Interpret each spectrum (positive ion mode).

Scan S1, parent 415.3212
67.055 70 (C5H7+)
81.070 276 (C6H9+)
93.070 125 (C7H9+)
95.086 269 (C7H11+)
105.070 87 (C8H9+)
107.086 216 (C8H11+)
109.102 247 (C8H13+)
119.086 921 (C9H11+)
120.089 82
121.102 227 (C9H13+)
123.117 90 (C9H15+)
133.102 154 (C10H13+)
135.117 436 (C10H15+)
145.102 80 (C11H13+)
147.117 234 (C11H15+)
149.133 158 (C11H17+)
159.117 84 (C12H15+)
161.133 277 (C12H17+)
163.148 101 (C12H19+)
165.091 68
175.149 165 (C13H19+)
187.149 78 (C14H19+)
189.165 110 (C14H21+)
201.165 126 (C15H21+)
203.180 107 (C15H23+)
215.180 152 (C16H23+)
221.154 109 (C14H21O2+)
229.196 67 (C17H25+)
243.211 71 (C18H27+)
247.170 91 (C16H23O2+)
275.201 73 (C18H27O2+)
339.269 76 (C24H35O+ (C3H8O2 lost))
357.279 999 (C24H37O2+ (C3H6O lost))
358.283 171
397.311 78 (C27H41O2+ (H2O lost))
415.322 164 (C27H43O3+ (precursor))
Result: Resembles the [M+H-2H2O]+ spectrum of ChenoDeoxyCholic acid (CC(CCC(=O)O)C1CCC2C3C(O)CC4CC(O)CCC4(C)C3CCC12C, m/z 357.2788); the precursor differs by +C3H6O. (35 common, 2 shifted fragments) Ion formula C27H43O3+. The formula is firmer than the structure. RT = 4.9 min

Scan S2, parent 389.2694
55.055 48 (C4H7+)
69.070 89 (C5H9+)
81.070 132 (C6H9+)
83.086 85 (C6H11+)
93.070 59 (C7H9+)
95.086 122 (C7H11+)
97.101 72 (C7H13+)
105.070 46 (C8H9+)
107.086 88 (C8H11+)
109.102 100 (C8H13+)
121.102 75 (C9H13+)
126.023 99
133.102 45 (C10H13+)
135.117 72 (C10H15+)
145.102 50 (C11H13+)
147.117 61 (C11H15+)
149.096 132 (C10H13O+)
149.133 53 (C11H17+)
159.117 65 (C12H15+)
163.112 53 (C11H15O+)
165.091 999 (C10H13O2+)
166.095 94
175.112 56 (C12H15O+)
177.092 103 (C11H13O2+)
189.128 45 (C13H17O+)
191.107 109 (C12H15O2+)
199.113 63 (C14H15O+)
203.108 98 (C13H15O2+)
205.123 153 (C13H17O2+)
231.139 66 (C15H19O2+)
309.258 57 (C23H33+ (CH4O4 lost))
343.264 63 (C23H35O2+ (CH2O2 lost))
355.264 123
371.259 143 (C24H35O3+ (H2O lost))
373.275 43
389.269 68 (C24H37O4+ (precursor))
Result: Ion formula C24H37O4+; adduct and structure open. (p = 1.00). RT = 5.2 min

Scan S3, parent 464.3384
55.055 54 (C4H7+)
57.070 52 (C4H9+)
67.055 86 (C5H7+)
69.070 109 (C5H9+)
70.066 50 (C4H8N+)
81.070 176 (C6H9+)
83.086 96 (C6H11+)
84.081 86 (C5H10N+)
93.070 55 (C7H9+)
95.086 191 (C7H11+)
97.101 70 (C7H13+)
98.984 60
107.086 54 (C8H11+)
109.102 115 (C8H13+)
121.102 85 (C9H13+)
123.117 56 (C9H15+)
126.022 87
135.117 59 (C10H15+)
136.076 818 (C8H10NO+)
137.080 68
149.097 488 (C10H13O+)
155.011 56
165.055 500 (C9H9O3+)
165.091 62 (C10H13O2+)
175.112 65 (C12H15O+)
182.082 999 (C9H12NO3+)
183.085 91
189.128 445 (C13H17O+)
203.144 62 (C14H19O+)
292.300 692 (C20H38N+)
293.304 172
310.311 425 (C20H40NO+)
311.314 100
390.277 54
446.303 188 (C27H42O5+•)
447.305 51
Result: C27H46NO5+; most likely C27H45NO5 as [M+H]+. No structure assigned. Class: Carboxylic acids and derivatives. (p = 0.94). RT = 5.2 min.
Possible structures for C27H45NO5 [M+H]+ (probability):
CCCCCCC(O)CCCCCCCCCCC(=O)NC(Cc1ccc(O)cc1)C(=O)O (in silico): 7%
CCCCCCCCCCCCCCCC(O)CC(=O)NC(Cc1ccc(O)cc1)C(=O)O (in silico): 5%
CCCCCCCC(O)CCCCCCCCCC(=O)NC(Cc1ccc(O)cc1)C(=O)O (in silico): 4%
none of these: 84%

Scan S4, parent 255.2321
55.055 389 (C4H7+)
57.070 999 (C4H9+)
67.055 289 (C5H7+)
69.070 913 (C5H9+)
71.086 734 (C5H11+)
79.055 127 (C6H7+)
81.070 730 (C6H9+)
83.086 987 (C6H11+)
85.065 88 (C5H9O+)
85.101 447 (C6H13+)
93.070 407 (C7H9+)
95.086 671 (C7H11+)
97.065 410 (C6H9O+)
97.101 749 (C7H13+)
107.086 475 (C8H11+)
109.102 432 (C8H13+)
111.081 303 (C7H11O+)
111.117 192 (C8H15+)
115.076 92 (C6H11O2+)
121.102 557 (C9H13+)
123.117 253 (C9H15+)
125.097 305 (C8H13O+)
129.092 85 (C7H13O2+)
135.117 659 (C10H15+)
136.121 85
137.133 144 (C10H17+)
139.112 302 (C9H15O+)
149.133 582
153.128 212 (C10H17O+)
163.148 389
167.143 172 (C11H19O+ (C5H12O lost))
177.164 107 (C13H21+ (C3H10O2 lost))
181.159 111 (C12H21O+ (C4H10O lost))
219.211 701 (C16H27+ (2 H2O lost))
220.215 131
237.222 343 (C16H29O+ (H2O lost))
Result: Ion formula C16H31O2+; adduct and structure open. Class: Fatty Acyls. May be an in-source fragment. (p = 1.00). RT = 5.2 min

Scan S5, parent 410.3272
81.070 95 (C6H9+)
93.070 38 (C7H9+)
95.086 82 (C7H11+)
105.070 34 (C8H9+)
107.086 69 (C8H11+)
109.102 68 (C8H13+)
119.086 35 (C9H11+)
121.102 71 (C9H13+)
133.102 51 (C10H13+)
135.117 114 (C10H15+)
147.117 82 (C11H15+)
149.133 82 (C11H17+)
161.133 79 (C12H17+)
163.148 54 (C12H19+)
167.107 30
175.149 80 (C13H19+)
181.123 44 (C11H17O2+)
189.164 58 (C14H21+)
195.139 80 (C12H19O2+)
201.165 45 (C15H21+)
203.180 39
207.139 30
215.180 113 (C16H23+)
221.154 78 (C14H21O2+)
229.195 57
235.170 32
243.211 66
247.170 67
261.185 40
275.201 47
321.258 65 (C24H33+ (H11NO4 lost))
339.269 129 (C24H35O+ (H9NO3 lost))
340.272 37
357.279 999 (C24H37O2+ (2 H2O + NH3 lost))
358.283 300
359.286 26
Result: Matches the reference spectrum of Deoxycholic acid. Formula C24H40O4, ion [M+NH4]+, structure C1CC(C(C)CCC(=O)O)C2(C)C(O)CC3C(CCC4CC(O)CCC43C)C12. Could also be ChenoDeoxyCholic acid (CC(CCC(=O)O)C1CCC2C3C(O)CC4CC(O)CCC4(C)C3CCC12C). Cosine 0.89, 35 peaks. RT = 4.9 min

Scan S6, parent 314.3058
55.055 41 (C4H7+)
56.050 98 (C3H6N+)
57.070 73 (C4H9+)
60.045 29
67.055 71 (C5H7+)
69.070 86 (C5H9+)
71.086 50 (C5H11+)
79.054 40 (C6H7+)
81.070 95 (C6H9+)
82.065 26
83.086 72 (C6H11+)
85.101 24
93.070 48 (C7H9+)
95.086 95 (C7H11+)
97.101 52 (C7H13+)
107.086 43 (C8H11+)
109.102 53 (C8H13+)
111.117 23
121.102 45 (C9H13+)
123.117 22
135.117 28
147.081 32
171.081 21
187.112 372
188.116 31
199.113 30
213.128 21
227.143 36
251.180 22
266.285 133 (C18H36N+ (CH4O2 lost))
267.288 29
269.190 65
278.285 101 (C19H36N+ (2 H2O lost))
279.288 27
296.295 999 (C19H38NO+ (H2O lost))
297.299 221
Result: C19H40NO2+; most likely C19H39NO2 as [M+H]+. No structure assigned. (p = 0.98). RT = 5.1 min

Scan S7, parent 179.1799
55.055 70 (C4H7+)
56.965 30
57.070 40 (C4H9+)
67.055 250 (C5H7+)
69.070 102 (C5H9+)
72.937 60
81.070 647 (C6H9+ (C7H14 lost))
82.073 49
83.086 104 (C6H11+ (C7H12 lost))
90.948 28
95.086 999 (C7H11+ (C6H12 lost))
96.089 80
97.101 74 (C7H13+ (C6H10 lost))
98.984 26
109.102 880 (C8H13+ (C5H10 lost))
110.105 88
111.969 36
113.964 111
116.972 130
121.102 22
123.117 560 (C9H15+ (C4H8 lost))
124.121 52
131.975 49
137.133 40
138.055 30
139.051 37
139.989 69
140.069 49
179.180 135 (C13H23+ (precursor))
Result: Ion formula C13H23+; adduct and structure open. (p = 0.99). RT = 5.2 min

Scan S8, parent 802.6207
81.070 39
95.086 28
107.086 23
109.101 25
121.102 27
135.117 58 (C10H15+)
147.117 35
149.133 35
161.133 38
163.148 25
175.149 41 (C13H19+)
181.123 27
184.074 25
189.164 32
195.139 51 (C12H19O2+)
201.165 24
203.180 26
215.180 66 (C16H23+)
221.154 46 (C14H21O2+)
229.195 32
243.211 41 (C18H27+)
247.169 38
261.185 25
275.201 26
321.258 46 (C24H33+)
339.269 121 (C24H35O+)
340.272 29
357.279 999 (C24H37O2+)
358.283 271
375.290 64 (C24H39O3+)
410.327 38
Result: Ion formula C48H84NO8+; adduct and structure open. Another ion of the same compound would help confirm this. (p = 0.98). RT = 4.9 min

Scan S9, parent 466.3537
81.070 197 (C6H9+)
93.070 98 (C7H9+)
95.086 254 (C7H11+)
104.107 289 (C5H14NO+)
105.070 113 (C8H9+)
107.086 186 (C8H11+)
109.102 186 (C8H13+)
119.086 111 (C9H11+)
121.102 119 (C9H13+)
131.086 88 (C10H11+)
133.102 124 (C10H13+)
135.117 185 (C10H15+)
145.102 148 (C11H13+)
147.117 172 (C11H15+)
149.133 119 (C11H17+)
159.117 229 (C12H15+)
161.133 228 (C12H17+)
163.148 82 (C12H19+)
173.133 103 (C13H17+)
175.149 101 (C13H19+)
184.074 363 (C9H12O4+•)
185.133 83 (C14H17+)
187.149 156 (C14H19+)
189.164 106 (C14H21+)
201.165 126 (C15H21+)
213.164 100 (C16H21+)
215.180 100 (C16H23+)
253.195 89 (C19H25+)
255.212 81 (C19H27+)
267.211 83
395.295 999 (C27H39O2+ (H9NO3 lost))
396.298 342
397.311 105
413.306 672 (C27H41O3+ (2 H2O + NH3 lost))
414.309 232
415.321 700
Result: Precursor ion composition C27H48NO5+; no structure assigned. RT = 4.9 min

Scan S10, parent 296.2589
55.055 328 (C4H7+)
57.070 988 (C4H9+)
67.055 307 (C5H7+)
69.070 783 (C5H9+)
71.086 813 (C5H11+)
81.070 737 (C6H9+)
83.086 924 (C6H11+)
85.101 489 (C6H13+)
93.070 388 (C7H9+)
95.086 759 (C7H11+)
97.065 390 (C6H9O+)
97.101 714 (C7H13+)
107.086 506 (C8H11+)
109.102 480 (C8H13+)
111.081 277 (C7H11O+)
111.117 282 (C8H15+)
115.076 141
121.102 618 (C9H13+)
123.117 296 (C9H15+)
125.097 357 (C8H13O+)
135.117 774 (C10H15+)
137.133 177
139.112 347 (C9H15O+)
145.102 175
149.133 663 (C11H17+)
153.128 251 (C10H17O+)
163.148 483 (C12H19+)
167.143 198
181.159 155
209.133 132
219.211 999
220.214 197
237.222 852
238.225 174
251.180 187
255.232 213
Result: Level 3: related to FA 18:1 amide, with +O -H2 (+13.9793 Da). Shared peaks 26, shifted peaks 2. So [M+H]+ of C18H33NO2. The formula is firmer than the structure. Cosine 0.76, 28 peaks. RT = 5.2 min

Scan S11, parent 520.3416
60.081 65 (C3H10N+)
81.070 28
86.097 216 (C5H12N+)
95.086 34
104.107 826 (C5H14NO+)
105.111 37
107.086 21
109.102 23
120.081 22
125.000 79 (C2H6O4P+)
166.087 31
184.074 999 (C5H15NO4P+)
185.077 49
502.330 33
520.341 60 (C26H51NO7P+ (precursor))
Result: lysophosphatidylcholine; LPC 18:2; C26H50NO7P; [M+H]+. RT = 5.0 min

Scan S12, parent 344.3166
57.070 25
60.045 999 (C2H6NO+)
67.055 124 (C5H7+)
69.070 23
71.086 23
81.070 47 (C6H9+)
83.086 23
95.086 46 (C7H11+)
109.101 30
137.060 39
203.108 24
277.180 62
278.285 74 (C19H36N+ (CH6O3 lost))
288.269 24
290.284 24
295.191 23
306.280 33
308.295 263 (C20H38NO+ (2 H2O lost))
309.299 69
326.306 36
344.316 168 (C20H42NO3+ (precursor))
Result: C20H42NO3+; most likely C20H41NO3 as [M+H]+. No structure assigned. (p = 0.95). RT = 5.0 min

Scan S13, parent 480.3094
55.055 21
60.081 61 (C3H10N+)
62.061 43 (C2H8NO+)
67.055 25
69.070 66 (C5H9+)
71.086 22
81.070 82 (C6H9+)
83.086 45 (C6H11+)
86.097 390 (C5H12N+)
93.070 21
95.086 82 (C7H11+)
97.101 36
104.107 999 (C5H14NO+)
105.111 41
107.086 23
109.102 67 (C8H13+)
121.101 24
123.117 37
125.000 236 (C2H6O4P+)
126.022 31
137.133 36
149.096 195 (C10H13O+)
150.100 23
165.091 397 (C10H13O2+)
166.095 81
181.027 152 (C5H10O5P+)
184.074 280 (C5H15NO4P+)
189.128 70 (C13H17O+)
205.123 56 (C13H17O2+)
240.100 95 (C8H19NO5P+)
301.217 22
339.290 126 (C21H39O3+)
340.293 40
425.342 27
426.347 32
427.355 22
Result: Ion formula C23H47NO7P+; adduct and structure open. (p = 1.00). RT = 5.2 min

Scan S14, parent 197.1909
55.055 128 (C4H7+)
57.070 142 (C4H9+)
59.050 22
67.055 182 (C5H7+)
69.070 206 (C5H9+)
71.049 43 (C4H7O+)
71.086 109 (C5H11+)
74.097 82
81.070 594 (C6H9+)
82.073 35
83.086 287 (C6H11+)
85.065 24
95.086 839 (C7H11+)
96.089 65
97.101 423 (C7H13+)
98.105 27
99.081 22
100.076 25
109.102 999 (C8H13+ (C5H12O lost))
110.105 93
111.117 22
113.096 50 (C7H13O+ (C6H12 lost))
113.964 35
115.112 32
115.964 51
123.117 965 (C9H15+ (C4H10O lost))
124.121 103
137.133 118 (C10H17+ (C3H8O lost))
156.102 21
179.180 216 (C13H23+ (H2O lost))
180.183 25
197.191 98 (C13H25O+ (precursor))
Result: Ion formula C13H25O+; adduct and structure open. (p = 0.92). RT = 5.2 min

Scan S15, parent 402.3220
56.050 73 (C3H6N+)
67.055 32
69.070 35
74.060 284 (C3H8NO+)
81.070 75 (C6H9+)
83.086 32
93.070 29
95.086 76 (C7H11+)
97.101 35
102.055 330 (C4H8NO2+)
107.086 42 (C8H11+)
109.102 54 (C8H13+)
120.066 999 (C4H10NO3+)
121.069 46
121.102 55 (C9H13+)
123.117 21
126.022 42
135.117 44 (C10H15+)
149.096 21
149.133 29
150.059 30
161.133 23
165.091 62 (C10H13O2+)
279.232 35
366.288 25
384.311 52 (C22H42NO4+ (H2O lost))
385.315 24
Result: C22H44NO5+; most likely C22H43NO5 as [M+H]+. No structure assigned. Class: Carboxylic acids and derivatives. (p = 0.94). RT = 5.1 min.
Possible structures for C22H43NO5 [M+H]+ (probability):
CCCCCCC(O)CCCCCCCCCCC(=O)NC(C(=O)O)C(C)O (in silico): 17%
CCCCCCC(O)CCCCCCCCCCC(=O)NC(CCO)C(=O)O (in silico): 3%
none of these: 80%

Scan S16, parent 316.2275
60.045 229
67.055 48 (C5H7+)
69.070 83 (C5H9+)
81.070 113 (C6H9+)
83.086 76 (C6H11+)
93.070 62 (C7H9+)
95.086 162 (C7H11+)
97.101 59 (C7H13+)
107.086 88 (C8H11+)
109.102 122 (C8H13+)
119.086 58 (C9H11+)
121.102 80 (C9H13+)
123.117 69 (C9H15+)
133.102 102 (C10H13+)
135.117 56 (C10H15+)
145.102 49 (C11H13+)
147.081 51 (C10H11O+)
147.117 83 (C11H15+)
149.096 279 (C10H13O+)
155.086 132 (C12H11+)
159.117 172 (C12H15+)
161.133 49 (C12H17+)
163.112 81 (C11H15O+)
171.117 52 (C13H15+)
173.133 64 (C13H17+)
187.112 77 (C13H15O+)
188.116 67
197.133 152 (C15H17+)
211.149 293 (C16H19+)
215.143 101 (C15H19O+)
253.195 999 (C19H25+ (CH5NO2 lost))
254.199 251
271.206 253 (C19H27O+ (CH3NO lost))
281.190 67 (C20H25O+ (H2O + NH3 lost))
299.201 601 (C20H27O2+ (NH3 lost))
300.204 141
Result: Ion formula C20H30NO2+; adduct and structure open. (p = 0.99). RT = 5.0 min

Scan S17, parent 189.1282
83.049 6
102.055 6
104.053 7
105.070 7 (C8H9+ (C5H8O lost))
107.086 6
119.086 8 (C9H11+ (C4H6O lost))
121.967 16
130.050 6
133.033 6
133.102 20 (C10H13+ (C3H4O lost))
144.983 8
145.102 5
147.081 8 (C10H11O+ (C3H6 lost))
147.118 16 (C11H15+ (C2H2O lost))
148.088 13
149.024 8
149.083 10
156.094 5
159.081 10 (C11H11O+ (C2H6 lost))
161.133 24 (C12H17+ (CO lost))
171.117 17 (C13H15+ (H2O lost))
172.087 7
174.105 165 (C12H14O+•)
175.108 19
189.128 999 (C13H17O+ (precursor))
Result: Ion formula C13H17O+; adduct and structure open. (p = 0.99). RT = 5.1 min

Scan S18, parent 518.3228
57.070 21 (C4H9+)
86.097 156 (C5H12N+)
95.086 24 (C7H11+)
104.107 999 (C5H14NO+)
105.111 51
146.982 152 (C2H5NaO4P+)
184.074 37
313.274 55 (C19H37O3+)
459.249 270 (C21H41NaO7P+ (C3H9N lost))
460.252 78
518.324 59 (C24H50NNaO7P+ (precursor))
Result: [M+Na]+ of LPC 16:0, C24H50NO7P; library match, given at the level the spectrum supports. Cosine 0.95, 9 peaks. RT = 5.1 min

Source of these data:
Source: Mus musculus
Mass spectrometer: Q-Exactive
Material: feces
Genotype: Apoe knockout
Title: ApoEKO IHC mousegut
Repository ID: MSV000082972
